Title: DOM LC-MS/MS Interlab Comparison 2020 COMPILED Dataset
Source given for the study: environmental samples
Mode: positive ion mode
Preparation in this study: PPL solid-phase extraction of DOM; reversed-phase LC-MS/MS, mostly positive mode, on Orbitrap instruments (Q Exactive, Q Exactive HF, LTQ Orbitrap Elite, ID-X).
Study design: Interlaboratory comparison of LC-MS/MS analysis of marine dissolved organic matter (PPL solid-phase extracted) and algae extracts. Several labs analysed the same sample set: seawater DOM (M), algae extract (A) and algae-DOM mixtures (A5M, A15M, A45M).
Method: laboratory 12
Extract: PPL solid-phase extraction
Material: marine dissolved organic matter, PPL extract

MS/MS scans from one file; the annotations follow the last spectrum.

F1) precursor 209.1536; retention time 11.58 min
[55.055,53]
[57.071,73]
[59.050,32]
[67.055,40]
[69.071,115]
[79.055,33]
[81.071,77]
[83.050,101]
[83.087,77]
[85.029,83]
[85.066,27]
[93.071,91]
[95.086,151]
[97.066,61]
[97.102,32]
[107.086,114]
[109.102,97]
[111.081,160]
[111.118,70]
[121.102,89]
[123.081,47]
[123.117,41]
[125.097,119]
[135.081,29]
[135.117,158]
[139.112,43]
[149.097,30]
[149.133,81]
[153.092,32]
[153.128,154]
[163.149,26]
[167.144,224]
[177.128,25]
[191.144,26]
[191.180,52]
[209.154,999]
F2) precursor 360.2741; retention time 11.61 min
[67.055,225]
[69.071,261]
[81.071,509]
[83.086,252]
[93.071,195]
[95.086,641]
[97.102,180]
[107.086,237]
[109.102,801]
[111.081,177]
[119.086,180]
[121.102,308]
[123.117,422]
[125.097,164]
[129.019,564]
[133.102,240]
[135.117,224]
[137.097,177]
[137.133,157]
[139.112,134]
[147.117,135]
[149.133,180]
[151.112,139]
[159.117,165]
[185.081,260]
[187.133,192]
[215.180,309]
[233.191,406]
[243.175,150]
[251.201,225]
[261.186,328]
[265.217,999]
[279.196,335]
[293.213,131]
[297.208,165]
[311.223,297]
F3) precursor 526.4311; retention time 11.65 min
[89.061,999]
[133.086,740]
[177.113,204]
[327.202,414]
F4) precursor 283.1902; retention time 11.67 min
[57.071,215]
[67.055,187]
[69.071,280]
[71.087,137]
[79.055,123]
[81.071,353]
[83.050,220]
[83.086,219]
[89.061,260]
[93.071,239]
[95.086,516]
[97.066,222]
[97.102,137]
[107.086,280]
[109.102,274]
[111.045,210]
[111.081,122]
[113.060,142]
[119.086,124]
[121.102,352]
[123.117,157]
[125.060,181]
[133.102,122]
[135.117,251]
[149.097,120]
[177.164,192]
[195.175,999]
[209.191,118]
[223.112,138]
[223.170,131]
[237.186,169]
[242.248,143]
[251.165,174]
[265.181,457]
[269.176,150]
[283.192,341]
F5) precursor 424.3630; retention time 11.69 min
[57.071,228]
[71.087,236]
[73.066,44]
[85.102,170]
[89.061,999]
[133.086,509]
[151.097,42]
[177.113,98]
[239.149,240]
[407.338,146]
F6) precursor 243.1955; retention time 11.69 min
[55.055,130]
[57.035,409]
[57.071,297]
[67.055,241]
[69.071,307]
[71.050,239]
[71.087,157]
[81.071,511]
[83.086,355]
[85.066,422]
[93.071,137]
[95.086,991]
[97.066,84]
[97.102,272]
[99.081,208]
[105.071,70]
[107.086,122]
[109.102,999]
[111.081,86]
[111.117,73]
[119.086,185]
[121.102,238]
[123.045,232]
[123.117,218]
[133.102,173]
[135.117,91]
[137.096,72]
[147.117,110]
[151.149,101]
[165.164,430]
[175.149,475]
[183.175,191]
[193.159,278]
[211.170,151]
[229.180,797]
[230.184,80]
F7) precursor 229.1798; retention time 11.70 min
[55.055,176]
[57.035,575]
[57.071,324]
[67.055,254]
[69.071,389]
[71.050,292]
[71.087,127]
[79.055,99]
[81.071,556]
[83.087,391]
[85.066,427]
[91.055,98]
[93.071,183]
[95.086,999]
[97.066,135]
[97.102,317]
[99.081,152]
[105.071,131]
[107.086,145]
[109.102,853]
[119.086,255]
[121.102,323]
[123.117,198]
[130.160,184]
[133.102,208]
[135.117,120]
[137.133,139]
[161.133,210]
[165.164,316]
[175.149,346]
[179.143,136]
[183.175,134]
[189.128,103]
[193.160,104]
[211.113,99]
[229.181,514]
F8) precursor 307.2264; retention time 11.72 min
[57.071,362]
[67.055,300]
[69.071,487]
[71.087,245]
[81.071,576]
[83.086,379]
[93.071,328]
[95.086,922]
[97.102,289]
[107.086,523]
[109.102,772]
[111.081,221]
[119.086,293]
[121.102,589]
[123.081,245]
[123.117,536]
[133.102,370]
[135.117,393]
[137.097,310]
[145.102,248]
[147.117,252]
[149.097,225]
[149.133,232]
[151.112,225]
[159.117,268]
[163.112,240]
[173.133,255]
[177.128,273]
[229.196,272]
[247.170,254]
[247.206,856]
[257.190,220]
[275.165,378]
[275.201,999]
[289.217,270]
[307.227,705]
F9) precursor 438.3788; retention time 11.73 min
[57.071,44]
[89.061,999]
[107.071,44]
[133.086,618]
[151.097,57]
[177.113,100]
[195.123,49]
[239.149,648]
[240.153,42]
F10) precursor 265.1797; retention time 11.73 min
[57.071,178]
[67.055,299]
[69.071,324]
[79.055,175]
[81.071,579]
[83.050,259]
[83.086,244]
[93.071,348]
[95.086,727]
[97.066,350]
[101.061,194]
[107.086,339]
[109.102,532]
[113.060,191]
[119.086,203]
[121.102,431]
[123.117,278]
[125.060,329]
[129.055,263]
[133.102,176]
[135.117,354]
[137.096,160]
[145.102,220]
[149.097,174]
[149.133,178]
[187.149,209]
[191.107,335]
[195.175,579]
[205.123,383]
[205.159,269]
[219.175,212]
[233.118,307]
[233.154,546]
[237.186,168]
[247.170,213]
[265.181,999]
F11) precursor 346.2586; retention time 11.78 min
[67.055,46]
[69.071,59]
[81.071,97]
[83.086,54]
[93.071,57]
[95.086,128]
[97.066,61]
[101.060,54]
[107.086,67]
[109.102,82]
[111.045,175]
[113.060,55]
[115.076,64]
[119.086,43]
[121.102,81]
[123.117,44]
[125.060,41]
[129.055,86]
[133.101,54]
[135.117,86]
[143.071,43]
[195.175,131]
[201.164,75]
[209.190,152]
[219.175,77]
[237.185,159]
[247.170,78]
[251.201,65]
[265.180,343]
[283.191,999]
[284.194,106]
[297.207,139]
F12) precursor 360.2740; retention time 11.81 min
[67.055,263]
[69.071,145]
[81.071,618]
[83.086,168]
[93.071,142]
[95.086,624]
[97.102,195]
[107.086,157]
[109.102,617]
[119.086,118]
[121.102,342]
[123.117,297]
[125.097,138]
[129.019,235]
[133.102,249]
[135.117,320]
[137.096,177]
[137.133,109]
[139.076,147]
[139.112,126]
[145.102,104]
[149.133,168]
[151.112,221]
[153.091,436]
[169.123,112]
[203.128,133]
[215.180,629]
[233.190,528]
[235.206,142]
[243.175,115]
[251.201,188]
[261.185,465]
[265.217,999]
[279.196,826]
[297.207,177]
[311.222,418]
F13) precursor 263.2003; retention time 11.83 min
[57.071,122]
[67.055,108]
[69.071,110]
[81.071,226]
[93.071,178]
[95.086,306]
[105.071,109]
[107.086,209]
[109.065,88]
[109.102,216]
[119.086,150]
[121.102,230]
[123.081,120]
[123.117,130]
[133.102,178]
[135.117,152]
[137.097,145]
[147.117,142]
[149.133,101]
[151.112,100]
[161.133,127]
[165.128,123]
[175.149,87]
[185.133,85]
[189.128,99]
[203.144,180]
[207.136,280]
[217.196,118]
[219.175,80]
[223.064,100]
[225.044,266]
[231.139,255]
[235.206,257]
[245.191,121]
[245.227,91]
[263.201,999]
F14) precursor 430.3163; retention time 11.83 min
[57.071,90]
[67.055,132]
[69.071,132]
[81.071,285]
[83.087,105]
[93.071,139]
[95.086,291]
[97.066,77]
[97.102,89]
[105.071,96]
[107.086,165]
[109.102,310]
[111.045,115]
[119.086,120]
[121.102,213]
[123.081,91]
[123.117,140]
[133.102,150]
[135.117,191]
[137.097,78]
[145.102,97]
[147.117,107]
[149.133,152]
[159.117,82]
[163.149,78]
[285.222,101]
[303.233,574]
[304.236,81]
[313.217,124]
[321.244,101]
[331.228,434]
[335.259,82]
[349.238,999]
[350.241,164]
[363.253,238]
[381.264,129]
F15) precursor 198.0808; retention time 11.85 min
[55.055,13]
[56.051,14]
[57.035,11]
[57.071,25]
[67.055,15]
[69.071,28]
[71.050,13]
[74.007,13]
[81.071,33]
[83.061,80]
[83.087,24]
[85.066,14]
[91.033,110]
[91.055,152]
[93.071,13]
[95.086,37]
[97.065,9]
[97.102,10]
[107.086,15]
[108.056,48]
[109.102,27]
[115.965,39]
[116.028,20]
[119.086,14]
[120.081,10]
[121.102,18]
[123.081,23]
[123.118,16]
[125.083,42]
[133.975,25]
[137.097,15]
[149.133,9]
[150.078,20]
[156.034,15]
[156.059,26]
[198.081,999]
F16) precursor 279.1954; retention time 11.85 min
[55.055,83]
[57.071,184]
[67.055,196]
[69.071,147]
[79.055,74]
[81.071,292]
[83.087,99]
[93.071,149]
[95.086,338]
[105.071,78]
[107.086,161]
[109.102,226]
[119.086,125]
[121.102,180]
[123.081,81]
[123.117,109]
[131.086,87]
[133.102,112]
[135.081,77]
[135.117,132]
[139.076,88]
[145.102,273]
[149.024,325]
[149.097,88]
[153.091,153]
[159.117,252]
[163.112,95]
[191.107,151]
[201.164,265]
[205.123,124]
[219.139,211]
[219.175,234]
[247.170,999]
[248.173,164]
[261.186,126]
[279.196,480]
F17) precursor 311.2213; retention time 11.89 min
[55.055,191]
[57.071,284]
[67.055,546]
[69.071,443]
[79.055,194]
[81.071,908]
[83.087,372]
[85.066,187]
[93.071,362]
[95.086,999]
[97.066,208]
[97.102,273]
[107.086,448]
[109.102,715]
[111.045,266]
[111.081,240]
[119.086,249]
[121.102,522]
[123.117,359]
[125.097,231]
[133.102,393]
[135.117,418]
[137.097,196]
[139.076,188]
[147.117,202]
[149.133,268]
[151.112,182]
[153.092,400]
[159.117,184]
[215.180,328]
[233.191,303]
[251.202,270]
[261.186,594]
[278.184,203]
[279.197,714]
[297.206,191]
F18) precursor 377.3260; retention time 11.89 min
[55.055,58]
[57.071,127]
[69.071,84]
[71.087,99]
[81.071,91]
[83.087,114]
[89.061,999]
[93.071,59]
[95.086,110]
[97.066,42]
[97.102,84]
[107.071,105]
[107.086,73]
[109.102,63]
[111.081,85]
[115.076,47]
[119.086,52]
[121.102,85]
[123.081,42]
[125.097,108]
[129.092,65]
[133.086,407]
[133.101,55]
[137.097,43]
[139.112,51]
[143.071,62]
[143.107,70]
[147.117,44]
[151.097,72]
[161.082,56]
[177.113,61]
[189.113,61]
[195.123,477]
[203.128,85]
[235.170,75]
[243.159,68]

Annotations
F1 (209.1536): Composition C13H21O2+; not identified further.
Annotated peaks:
- 55.055: C4H7+
- 57.071: C4H9+
- 59.050: C3H7O+
- 67.055: C5H7+
- 69.071: C5H9+
- 79.055: C6H7+
- 81.071: C6H9+
- 83.050: C5H7O+
- 83.087: C6H11+
- 85.029: C4H5O2+
- 85.066: C5H9O+
- 93.071: C7H9+
- 95.086: C7H11+
- 97.066: C6H9O+
- 97.102: C7H13+
- 107.086: C8H11+
- 109.102: C8H13+
- 111.081: C7H11O+ loss of C6H10O
- 111.118: C8H15+ loss of C5H6O2
- 123.117: C9H15+ loss of C4H6O2
- 125.097: C8H13O+ loss of C5H8O
- 135.117: C10H15+ loss of C3H6O2
- 139.112: C9H15O+ loss of C4H6O
- 149.097: C10H13O+ loss of C3H8O
- 149.133: C11H17+ loss of C2H4O2
- 153.092: C9H13O2+ loss of C4H8
- 153.128: C10H17O+ loss of C3H4O
- 163.149: C12H19+ loss of CH2O2
- 167.144: C11H19O+ loss of C2H2O
- 177.128: C12H17O+ loss of CH4O
- 191.144: C13H19O+ loss of H2O
- 209.154: C13H21O2+ precursor
F2 (360.2741): C19H38NO5+; most likely C19H34O5 as [M+NH4]+. No structure assigned.
Annotated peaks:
- 67.055: C5H7+
- 69.071: C5H9+
- 81.071: C6H9+
- 83.086: C6H11+
- 93.071: C7H9+
- 95.086: C7H11+
- 97.102: C7H13+
- 107.086: C8H11+
- 109.102: C8H13+
- 111.081: C7H11O+
- 119.086: C9H11+
- 123.117: C9H15+
- 125.097: C8H13O+
- 129.019: C5H5O4+
- 135.117: C10H15+
- 137.097: C9H13O+
- 137.133: C10H17+
- 139.112: C9H15O+
- 147.117: C11H15+
- 149.133: C11H17+
- 151.112: C10H15O+
- 159.117: C12H15+
- 185.081: C9H13O4+
- 187.133: C10H19O3+
- 215.180: C16H23+
- 233.191: C16H25O+
- 243.175: C17H23O+
- 251.201: C16H27O2+
- 261.186: C17H25O2+ loss of C2H13NO3
- 265.217: C17H29O2+ loss of C2H9NO3
- 279.196: C17H27O3+ loss of C2H11NO2
- 293.213: C18H29O3+ loss of CH9NO2
- 297.208: C17H29O4+ loss of C2H9NO
- 311.223: C18H31O4+ loss of CH7NO
F3 (526.4311): C27H60NO8+; most likely C27H56O8 as [M+NH4]+. No structure assigned.
Possible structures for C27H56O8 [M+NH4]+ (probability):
- CCCCCCCCCCCCCOCCOCCOCCOCCOCCOCCOCCO, p=0.19
- CCCCCCCCCCCC(C)OCCOCCOCCOCCOCCOCCOCCO (in silico), p=0.10
- other, p=0.71
Annotated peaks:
- 327.202: C14H31O8+
F4 (283.1902): Composition C16H27O4+; not identified further.
Annotated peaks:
- 57.071: C4H9+
- 67.055: C5H7+
- 69.071: C5H9+
- 71.087: C5H11+
- 79.055: C6H7+
- 81.071: C6H9+
- 83.050: C5H7O+
- 83.086: C6H11+
- 93.071: C7H9+
- 95.086: C7H11+
- 97.066: C6H9O+
- 97.102: C7H13+
- 107.086: C8H11+
- 109.102: C8H13+
- 111.045: C6H7O2+
- 111.081: C7H11O+
- 113.060: C6H9O2+
- 119.086: C9H11+
- 123.117: C9H15+
- 125.060: C7H9O2+
- 135.117: C10H15+
- 149.097: C10H13O+
- 177.164: C13H21+
- 195.175: C13H23O+ loss of C3H4O3
- 209.191: C14H25O+ loss of C2H2O3
- 223.170: C14H23O2+ loss of C2H4O2
- 237.186: C15H25O2+ loss of CH2O2
- 251.165: C15H23O3+ loss of CH4O
- 265.181: C16H25O3+ loss of H2O
- 269.176: C15H25O4+ loss of CH2
- 283.192: C16H27O4+ precursor
F5 (424.3630): Laureth-5, CCCCCCCCCCCCOCCOCCOCCOCCOCCO or a close isomer (C22H46O6, [M+NH4]+). Confidence 0.92.
Possible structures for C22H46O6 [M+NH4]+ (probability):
- Laureth-5, CCCCCCCCCCCCOCCOCCOCCOCCOCCO, p=0.40
- other, p=0.60
Annotated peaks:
- 57.071: C4H9+
- 71.087: C5H11+
- 73.066: C4H9O+
- 85.102: C6H13+
- 151.097: C6H15O4+
- 239.149: C10H23O6+
- 407.338: C22H47O6+ loss of NH3
F6 (243.1955): C14H27O3+; most likely C14H26O3 as [M+H]+. No structure assigned.
Possible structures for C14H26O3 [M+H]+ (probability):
- methyl 8-oxotridecanoate, CCCCCC(=O)CCCCCCC(=O)OC, p=0.09
- methyl 12-oxotridecanoate, COC(=O)CCCCCCCCCCC(C)=O, p=0.04
- methyl 9-oxotridecanoate, CCCCC(=O)CCCCCCCC(=O)OC, p=0.04
- other, p=0.83
Annotated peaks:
- 55.055: C4H7+
- 57.035: C3H5O+
- 57.071: C4H9+
- 67.055: C5H7+
- 69.071: C5H9+
- 71.050: C4H7O+
- 71.087: C5H11+
- 81.071: C6H9+
- 83.086: C6H11+
- 85.066: C5H9O+
- 93.071: C7H9+
- 95.086: C7H11+
- 97.066: C6H9O+
- 97.102: C7H13+
- 99.081: C6H11O+
- 105.071: C8H9+
- 107.086: C8H11+
- 109.102: C8H13+
- 111.081: C7H11O+
- 111.117: C8H15+
- 119.086: C9H11+
- 123.117: C9H15+
- 147.117: C11H15+ loss of C3H12O3
- 151.149: C11H19+ loss of C3H8O3
- 165.164: C12H21+ loss of C2H6O3
- 175.149: C13H19+ loss of CH8O3
- 183.175: C12H23O+ loss of C2H4O2
- 193.159: C13H21O+ loss of CH6O2
- 211.170: C13H23O2+ loss of CH4O
- 229.180: C13H25O3+ loss of CH2
F7 (229.1798): Composition C13H25O3+; not identified further. Possibly an in-source product of F6.
Annotated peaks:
- 55.055: C4H7+
- 57.035: C3H5O+
- 57.071: C4H9+
- 67.055: C5H7+
- 69.071: C5H9+
- 71.050: C4H7O+
- 71.087: C5H11+
- 79.055: C6H7+
- 81.071: C6H9+
- 83.087: C6H11+
- 85.066: C5H9O+
- 91.055: C7H7+
- 93.071: C7H9+
- 95.086: C7H11+
- 97.066: C6H9O+
- 97.102: C7H13+
- 99.081: C6H11O+
- 105.071: C8H9+
- 107.086: C8H11+
- 109.102: C8H13+
- 119.086: C9H11+
- 123.117: C9H15+
- 135.117: C10H15+ loss of C3H10O3
- 137.133: C10H17+ loss of C3H8O3
- 161.133: C12H17+ loss of CH8O3
- 165.164: C12H21+ loss of CH2O2 + H2O
- 175.149: C13H19+ loss of 3 H2O
- 179.143: C12H19O+ loss of CH6O2
- 183.175: C12H23O+ loss of CH2O2
- 193.160: C13H21O+ loss of 2 H2O
- 229.181: C13H25O3+ precursor
F8 (307.2264): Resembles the [M+H-2H2O]+ spectrum of FA 18:2;O3 (m/z 293.2111); the precursor differs by +CH2. That gives C19H31O3+. Most simply one more CH2 (methylated form or homolog), position undetermined. Treat the relationship as a lead only.
Annotated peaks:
- 67.055: C5H7+
- 69.071: C5H9+
- 81.071: C6H9+
- 83.086: C6H11+
- 93.071: C7H9+
- 95.086: C7H11+
- 97.102: C7H13+
- 107.086: C8H11+
- 109.102: C8H13+
- 111.081: C7H11O+
- 119.086: C9H11+
- 123.117: C9H15+
- 135.117: C10H15+
- 137.097: C9H13O+
- 147.117: C11H15+
- 149.097: C10H13O+
- 149.133: C11H17+
- 151.112: C10H15O+
- 159.117: C12H15+
- 163.112: C11H15O+
- 173.133: C13H17+
- 177.128: C12H17O+
- 229.196: C17H25+ loss of C2H6O3
- 247.206: C17H27O+ loss of C2H4O2
- 275.201: C18H27O2+ loss of CH4O
- 289.217: C19H29O2+ loss of H2O
- 307.227: C19H31O3+ precursor
F9 (438.3788): C23H52NO6+; most likely C23H48O6 as [M+NH4]+. No structure assigned. Class: Organooxygen compounds. Confidence 0.96.
Possible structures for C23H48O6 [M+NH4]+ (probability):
- 2-[2-[2-[2-(2-tridecoxyethoxy)ethoxy]ethoxy]ethoxy]ethanol, CCCCCCCCCCCCCOCCOCCOCCOCCOCCO, p=0.22
- CCCCCCCCCCCC(C)OCCOCCOCCOCCOCCO (in silico), p=0.05
- other, p=0.73
Annotated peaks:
- 57.071: C4H9+
- 107.071: C4H11O3+
- 151.097: C6H15O4+
- 195.123: C8H19O5+
- 239.149: C10H23O6+
F10 (265.1797): Composition C16H25O3+; not identified further. Confidence 1.00.
Annotated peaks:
- 57.071: C4H9+
- 67.055: C5H7+
- 69.071: C5H9+
- 79.055: C6H7+
- 81.071: C6H9+
- 83.050: C5H7O+
- 83.086: C6H11+
- 93.071: C7H9+
- 95.086: C7H11+
- 97.066: C6H9O+
- 101.061: C5H9O2+
- 107.086: C8H11+
- 109.102: C8H13+
- 113.060: C6H9O2+
- 119.086: C9H11+
- 123.117: C9H15+
- 125.060: C7H9O2+
- 129.055: C6H9O3+
- 135.117: C10H15+
- 137.096: C9H13O+
- 149.097: C10H13O+
- 149.133: C11H17+
- 187.149: C14H19+ loss of C2H6O3
- 191.107: C12H15O2+ loss of C4H10O
- 195.175: C13H23O+ loss of C3H2O2
- 205.123: C13H17O2+ loss of C3H8O
- 205.159: C14H21O+ loss of C2H4O2
- 219.175: C15H23O+ loss of CH2O2
- 233.154: C15H21O2+ loss of CH4O
- 237.186: C15H25O2+ loss of CO
- 247.170: C16H23O2+ loss of H2O
- 265.181: C16H25O3+ precursor
F11 (346.2586): C18H36NO5+; most likely C18H32O5 as [M+NH4]+. No structure assigned.
Annotated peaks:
- 67.055: C5H7+
- 69.071: C5H9+
- 81.071: C6H9+
- 83.086: C6H11+
- 93.071: C7H9+
- 95.086: C7H11+
- 97.066: C6H9O+
- 101.060: C5H9O2+
- 107.086: C8H11+
- 109.102: C8H13+
- 111.045: C6H7O2+
- 113.060: C6H9O2+
- 115.076: C6H11O2+
- 119.086: C9H11+
- 123.117: C9H15+
- 125.060: C7H9O2+
- 129.055: C6H9O3+
- 135.117: C10H15+
- 143.071: C7H11O3+
- 195.175: C13H23O+
- 201.164: C15H21+
- 209.190: C14H25O+
- 219.175: C15H23O+
- 237.185: C15H25O2+
- 247.170: C16H23O2+ loss of C2H13NO3
- 251.201: C16H27O2+ loss of C2H9NO3
- 265.180: C16H25O3+ loss of C2H11NO2
- 283.191: C16H27O4+ loss of C2H9NO
- 297.207: C17H29O4+ loss of CH7NO
F12 (360.2740): C19H38NO5+; most likely C19H34O5 as [M+NH4]+. No structure assigned.
Annotated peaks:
- 67.055: C5H7+
- 69.071: C5H9+
- 81.071: C6H9+
- 83.086: C6H11+
- 93.071: C7H9+
- 95.086: C7H11+
- 97.102: C7H13+
- 107.086: C8H11+
- 109.102: C8H13+
- 119.086: C9H11+
- 123.117: C9H15+
- 125.097: C8H13O+
- 129.019: C5H5O4+
- 135.117: C10H15+
- 137.096: C9H13O+
- 137.133: C10H17+
- 139.076: C8H11O2+
- 139.112: C9H15O+
- 149.133: C11H17+
- 151.112: C10H15O+
- 153.091: C9H13O2+
- 169.123: C10H17O2+
- 203.128: C10H19O4+
- 215.180: C16H23+
- 233.190: C16H25O+
- 235.206: C16H27O+
- 243.175: C17H23O+
- 251.201: C16H27O2+
- 261.185: C17H25O2+ loss of C2H13NO3
- 265.217: C17H29O2+ loss of C2H9NO3
- 279.196: C17H27O3+ loss of C2H11NO2
- 297.207: C17H29O4+ loss of C2H9NO
- 311.222: C18H31O4+ loss of CH7NO
F13 (263.2003): Composition C17H27O2+; not identified further. Confidence 1.00.
Annotated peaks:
- 57.071: C4H9+
- 67.055: C5H7+
- 69.071: C5H9+
- 81.071: C6H9+
- 93.071: C7H9+
- 95.086: C7H11+
- 105.071: C8H9+
- 107.086: C8H11+
- 109.065: C7H9O+
- 109.102: C8H13+
- 119.086: C9H11+
- 123.117: C9H15+
- 135.117: C10H15+
- 137.097: C9H13O+
- 147.117: C11H15+
- 149.133: C11H17+
- 151.112: C10H15O+
- 161.133: C12H17+
- 165.128: C11H17O+ loss of C6H10O
- 175.149: C13H19+ loss of C4H8O2
- 185.133: C14H17+ loss of C3H10O2
- 189.128: C13H17O+ loss of C4H10O
- 203.144: C14H19O+ loss of C3H8O
- 217.196: C16H25+ loss of CH2O2
- 219.175: C15H23O+ loss of C2H4O
- 235.206: C16H27O+ loss of CO
- 245.191: C17H25O+ loss of H2O
- 263.201: C17H27O2+ precursor
F14 (430.3163): C23H44NO6+; most likely C23H40O6 as [M+NH4]+. No structure assigned.
Annotated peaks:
- 57.071: C4H9+
- 67.055: C5H7+
- 69.071: C5H9+
- 81.071: C6H9+
- 83.087: C6H11+
- 93.071: C7H9+
- 95.086: C7H11+
- 97.066: C6H9O+
- 97.102: C7H13+
- 105.071: C8H9+
- 107.086: C8H11+
- 109.102: C8H13+
- 111.045: C6H7O2+
- 119.086: C9H11+
- 123.117: C9H15+
- 135.117: C10H15+
- 137.097: C9H13O+
- 147.117: C11H15+
- 149.133: C11H17+
- 159.117: C12H15+
- 163.149: C12H19+
- 285.222: C20H29O+
- 303.233: C20H31O2+
- 313.217: C21H29O2+
- 321.244: C20H33O3+
- 331.228: C21H31O3+ loss of C2H13NO3
- 335.259: C21H35O3+ loss of C2H9NO3
- 349.238: C21H33O4+ loss of C2H11NO2
- 363.253: C22H35O4+ loss of CH9NO2
- 381.264: C22H37O5+ loss of CH7NO
F15 (198.0808): Composition C7H12N5S+; not identified further. Confidence 0.91.
Annotated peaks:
- 55.055: C4H7+
- 56.051: C3H6N+
- 57.071: C4H9+
- 74.007: C2H4NS+
- 83.061: C4H7N2+
- 91.033: C2H7N2S+
- 108.056: C5H6N3+ loss of C2H6N2S
- 116.028: C3H6N3S+ loss of C4H6N2
- 125.083: C5H9N4+ loss of C2H3NS
- 150.078: C6H8N5+ loss of CH4S
- 156.059: C6H10N3S+ loss of CH2N2
- 198.081: C7H12N5S+ precursor
F16 (279.1954): Composition C17H27O3+; not identified further.
Annotated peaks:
- 55.055: C4H7+
- 57.071: C4H9+
- 67.055: C5H7+
- 69.071: C5H9+
- 79.055: C6H7+
- 81.071: C6H9+
- 83.087: C6H11+
- 93.071: C7H9+
- 95.086: C7H11+
- 105.071: C8H9+
- 107.086: C8H11+
- 109.102: C8H13+
- 119.086: C9H11+
- 123.117: C9H15+
- 131.086: C10H11+
- 135.117: C10H15+
- 139.076: C8H11O2+
- 149.097: C10H13O+
- 153.091: C9H13O2+
- 159.117: C12H15+
- 163.112: C11H15O+
- 191.107: C12H15O2+ loss of C5H12O
- 201.164: C15H21+ loss of C2H6O3
- 205.123: C13H17O2+ loss of C4H10O
- 219.139: C14H19O2+ loss of C3H8O
- 219.175: C15H23O+ loss of C2H4O2
- 247.170: C16H23O2+ loss of CH4O
- 261.186: C17H25O2+ loss of H2O
- 279.196: C17H27O3+ precursor
F17 (311.2213): Composition C18H31O4+; not identified further.
Annotated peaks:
- 55.055: C4H7+
- 57.071: C4H9+
- 67.055: C5H7+
- 69.071: C5H9+
- 79.055: C6H7+
- 81.071: C6H9+
- 83.087: C6H11+
- 85.066: C5H9O+
- 93.071: C7H9+
- 95.086: C7H11+
- 97.066: C6H9O+
- 97.102: C7H13+
- 107.086: C8H11+
- 109.102: C8H13+
- 111.045: C6H7O2+
- 111.081: C7H11O+
- 119.086: C9H11+
- 123.117: C9H15+
- 125.097: C8H13O+
- 135.117: C10H15+
- 137.097: C9H13O+
- 139.076: C8H11O2+
- 147.117: C11H15+
- 149.133: C11H17+
- 151.112: C10H15O+
- 153.092: C9H13O2+
- 159.117: C12H15+
- 215.180: C16H23+ loss of C2H8O4
- 233.191: C16H25O+ loss of C2H6O3
- 251.202: C16H27O2+ loss of C2H4O2
- 261.186: C17H25O2+ loss of CH6O2
- 279.197: C17H27O3+ loss of CH4O
- 297.206: C17H29O4+ loss of CH2
F18 (377.3260): C21H45O5+; most likely C21H44O5 as [M+H]+. No structure assigned.
Possible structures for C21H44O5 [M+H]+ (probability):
- 2-[2-[2-(2-tridecoxyethoxy)ethoxy]ethoxy]ethanol, CCCCCCCCCCCCCOCCOCCOCCOCCO, p=0.59
- other, p=0.41
Annotated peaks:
- 55.055: C4H7+
- 57.071: C4H9+
- 69.071: C5H9+
- 71.087: C5H11+
- 81.071: C6H9+
- 83.087: C6H11+
- 93.071: C7H9+
- 95.086: C7H11+
- 97.066: C6H9O+
- 97.102: C7H13+
- 107.071: C4H11O3+
- 107.086: C8H11+
- 109.102: C8H13+
- 111.081: C7H11O+
- 115.076: C6H11O2+
- 119.086: C9H11+
- 125.097: C8H13O+
- 129.092: C7H13O2+
- 137.097: C9H13O+
- 139.112: C9H15O+
- 143.071: C7H11O3+
- 143.107: C8H15O2+
- 147.117: C11H15+
- 151.097: C6H15O4+
- 161.082: C7H13O4+
- 189.113: C9H17O4+
- 195.123: C8H19O5+
- 203.128: C10H19O4+
